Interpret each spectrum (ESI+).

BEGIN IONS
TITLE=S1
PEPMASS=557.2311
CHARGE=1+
557.231 100 C24H34N6NaO8+ precursor
394.168 50 C15H25N5NaO6+
377.142 9 C15H22N4NaO6+
348.163 10
323.131 64 C12H20N4NaO5+
305.121 11 C12H18N4NaO4+
277.126 22
252.094 21 C9H15N3NaO4+
234.085 10
155.042 13 C4H8N2NaO3+
86.096 10 C5H12N+
84.081 28 C5H10N+
84.044 10 C4H6NO+
70.065 24 C4H8N+
END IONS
C24H34N6NaO8+; most likely C24H34N6O8 as [M+Na]+. No structure assigned. Likely class: Polypeptides. Another ion of the same compound would help confirm this. It comes off at 2.0 min.

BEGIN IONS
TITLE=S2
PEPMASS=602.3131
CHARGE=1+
375.185 10 C15H27N4O7+
288.154 46 C12H22N3O5+
270.144 10 C12H20N3O4+
185.092 8 C8H13N2O3+
173.091 7 C7H13N2O3+
169.097 20 C8H13N2O2+
157.097 11 C7H13N2O2+
141.102 24 C7H13N2O+
129.102 11 C6H13N2O+
86.096 12 C5H12N+
84.081 16 C5H10N+
84.044 11 C4H6NO+
72.081 69 C4H10N+
70.065 100 C4H8N+
END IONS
C25H44N7O10+; most likely C25H43N7O10 as [M+H]+. No structure assigned. Likely class: Polypeptides. It comes off at 2.0 min.

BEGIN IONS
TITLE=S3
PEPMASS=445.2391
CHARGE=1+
282.141 33
257.124 53 C10H17N4O4+
229.129 40 C9H17N4O3+
189.123 34 C8H17N2O3+
186.087 68 C7H12N3O3+
132.101 31 C6H14NO2+
129.102 38 C6H13N2O+
129.065 96 C5H9N2O2+
101.071 100 C4H9N2O+
86.096 85 C5H12N+
84.081 73 C5H10N+
84.044 34 C4H6NO+
72.081 63 C4H10N+
70.065 75 C4H8N+
END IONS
C18H33N6O7+; most likely C18H32N6O7 as [M+H]+. No structure assigned. Likely class: Polypeptides. It comes off at 2.1 min.

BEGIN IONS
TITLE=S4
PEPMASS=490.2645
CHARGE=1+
490.265 21 C24H36N5O6+ precursor
344.196 16 C19H26N3O3+
246.144 22 C10H20N3O4+
245.128 25 C14H17N2O2+
217.133 31 C13H17N2O+
147.076 20 C5H11N2O3+
130.049 14 C5H8NO3+
129.102 3
120.080 20 C8H10N+
86.096 6 C5H12N+
84.081 4 C5H10N+
84.044 7 C4H6NO+
72.081 14 C4H10N+
70.065 100 C4H8N+
END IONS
C24H36N5O6+; most likely C24H35N5O6 as [M+H]+. No structure assigned. Likely class: Polypeptides. It comes off at 2.2 min.
Possible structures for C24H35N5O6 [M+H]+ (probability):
- CC(C)C(NC(=O)C(Cc1ccccc1)NC(=O)C1CCCN1)C(=O)NC(CCC(N)=O)C(=O)O (in silico): 0.23
- other: 0.77

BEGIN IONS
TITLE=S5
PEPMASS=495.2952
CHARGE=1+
495.295 100 C28H39N4O4+ precursor
466.268 9 C27H36N3O4+ (loss of CH3N)
421.210 8 C25H29N2O4+ (loss of C3H10N2)
271.095 9 C16H15O4+
253.085 12 C16H13O3+
225.090 32 C15H13O2+
213.090 10 C14H13O2+
155.117 22 C8H15N2O+
112.112 37 C7H14N+
100.075 27 C5H10NO+
98.096 9 C6H12N+
84.080 38 C5H10N+
72.081 7 C4H10N+
70.065 7 C4H8N+
END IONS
C28H39N4O4+; most likely C28H38N4O4 as [M+H]+. No structure assigned. Likely class: Macrolactams. It comes off at 2.2 min.
Possible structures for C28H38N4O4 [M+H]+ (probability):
- O=C1CC2NCCCNCCCCN(CCCN1)C(=O)CCc1ccc(O)c(c1)Oc1ccc2cc1 (in silico): 0.17
- O=C1CC2NCCCNCCCCN(CCCN1)C(=O)C(Cc1ccc(O)cc1)c1cc2ccc1O (in silico): 0.03
- other: 0.80

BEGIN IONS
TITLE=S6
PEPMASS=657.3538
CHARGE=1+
425.213 8
401.238 24
257.124 9 C10H17N4O4+
169.097 16 C8H13N2O2+
143.081 7 C6H11N2O2+
141.102 20 C7H13N2O+
115.086 13 C5H11N2O+
87.055 27 C3H7N2O+
86.096 21 C5H12N+
84.081 10 C5H10N+
84.044 17 C4H6NO+
74.060 8 C3H8NO+
72.081 24 C4H10N+
70.065 100 C4H8N+
END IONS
C28H49N8O10+; most likely C28H48N8O10 as [M+H]+. No structure assigned. Likely class: Polypeptides. It comes off at 2.2 min.

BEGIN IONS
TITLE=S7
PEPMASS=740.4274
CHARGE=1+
552.312 6 C25H42N7O7+
342.176 5
243.108 9 C9H15N4O4+
228.133 5 C10H18N3O3+
197.128 23 C10H17N2O2+
183.112 5 C9H15N2O2+
169.133 47 C9H17N2O+
132.076 8 C4H10N3O2+
101.071 6 C4H9N2O+
87.055 7 C3H7N2O+
86.096 27 C5H12N+
84.044 10 C4H6NO+
72.081 13 C4H10N+
70.065 100 C4H8N+
END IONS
C33H58N9O10+; most likely C33H57N9O10 as [M+H]+. No structure assigned. Likely class: Polypeptides. It comes off at 2.2 min.

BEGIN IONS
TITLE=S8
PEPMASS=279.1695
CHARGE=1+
279.170 12 C15H23N2O3+ precursor
166.086 6 C9H12NO2+
132.101 2
120.080 100 C8H10N+
103.054 5 C8H7+
86.096 94 C5H12N+
70.065 5
69.070 7 C5H9+
END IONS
[M+H]+ of H-Leu-Phe-OH (C15H22N2O3); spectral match. OC(=O)C(Cc1ccccc1)NC(=O)C(N)CC(C)C Regioisomers cannot be ruled out by MS2. Compound class: Organic acids and derivatives > Carboxylic acids and derivatives. It comes off at 2.3 min.

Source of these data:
Source: Mus musculus
Instrument: Q Exactive
Material: stomach tissue
Method: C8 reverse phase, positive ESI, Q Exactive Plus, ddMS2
Study: Mice GIMap Stomach Positive
Repository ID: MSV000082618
